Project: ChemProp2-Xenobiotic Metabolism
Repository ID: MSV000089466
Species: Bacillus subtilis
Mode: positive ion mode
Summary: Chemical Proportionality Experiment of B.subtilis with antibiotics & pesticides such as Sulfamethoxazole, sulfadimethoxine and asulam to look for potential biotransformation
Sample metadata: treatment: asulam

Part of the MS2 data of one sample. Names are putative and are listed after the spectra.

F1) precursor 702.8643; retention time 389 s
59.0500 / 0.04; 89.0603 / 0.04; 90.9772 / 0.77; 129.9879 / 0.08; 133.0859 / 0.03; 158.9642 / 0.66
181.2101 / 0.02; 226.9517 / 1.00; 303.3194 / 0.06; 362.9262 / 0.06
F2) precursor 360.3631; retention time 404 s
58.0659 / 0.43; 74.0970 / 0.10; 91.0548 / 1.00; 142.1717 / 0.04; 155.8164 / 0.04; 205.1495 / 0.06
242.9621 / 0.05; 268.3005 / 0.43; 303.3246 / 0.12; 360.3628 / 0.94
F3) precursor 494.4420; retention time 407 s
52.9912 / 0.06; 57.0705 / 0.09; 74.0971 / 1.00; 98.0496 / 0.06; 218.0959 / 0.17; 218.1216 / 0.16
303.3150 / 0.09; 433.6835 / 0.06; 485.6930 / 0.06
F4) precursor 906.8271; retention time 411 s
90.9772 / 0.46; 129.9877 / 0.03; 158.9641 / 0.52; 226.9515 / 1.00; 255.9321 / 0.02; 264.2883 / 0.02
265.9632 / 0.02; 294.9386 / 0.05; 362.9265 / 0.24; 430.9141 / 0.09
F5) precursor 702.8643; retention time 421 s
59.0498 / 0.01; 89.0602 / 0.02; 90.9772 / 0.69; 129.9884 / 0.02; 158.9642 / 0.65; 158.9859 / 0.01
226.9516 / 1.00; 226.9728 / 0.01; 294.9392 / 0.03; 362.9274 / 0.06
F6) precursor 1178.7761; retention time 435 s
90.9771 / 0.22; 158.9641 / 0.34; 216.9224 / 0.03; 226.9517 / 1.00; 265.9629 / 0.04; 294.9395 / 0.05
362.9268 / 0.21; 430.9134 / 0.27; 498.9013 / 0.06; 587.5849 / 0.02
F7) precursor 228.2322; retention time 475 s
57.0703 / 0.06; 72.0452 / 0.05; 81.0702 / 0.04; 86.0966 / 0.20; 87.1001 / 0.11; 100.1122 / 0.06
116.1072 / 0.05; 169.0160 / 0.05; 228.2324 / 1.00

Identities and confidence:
F1 (702.8643): No annotation.
F2 (360.3631): [M]+ of C25H46N: Cetalkonium, CCCCCCCCCCCCCCCC[N+](C)(C)Cc1ccccc1, or an isomer much like it. Class: Benzene and substituted derivatives. Confidence 0.95.
Chance of each structure for C25H46N [M]+: Cetalkonium, CCCCCCCCCCCCCCCC[N+](C)(C)Cc1ccccc1: 95% | other: 5%
Peak assignments: 360.3628: C25H46N+ (precursor) | 268.3005: C18H38N+ loss of C7H8 | 91.0548: C7H7+ | 74.0970: C4H12N+ | 58.0659: C3H8N+
F3 (494.4420): Not annotated.
F4 (906.8271): No annotation.
F5 (702.8643): Not annotated.
F6 (1178.7761): Not annotated.
F7 (228.2322): The ion is C14H30NO+.
Peak assignments: 228.2324: C14H30NO+ (precursor) | 116.1072: C6H14NO+ loss of C8H16 | 100.1122: C6H14N+ loss of C8H16O | 86.0966: C5H12N+ loss of C9H18O | 81.0702: C6H9+ loss of C8H21NO | 72.0452: C3H6NO+ loss of C11H24 | 57.0703: C4H9+ loss of C10H21NO
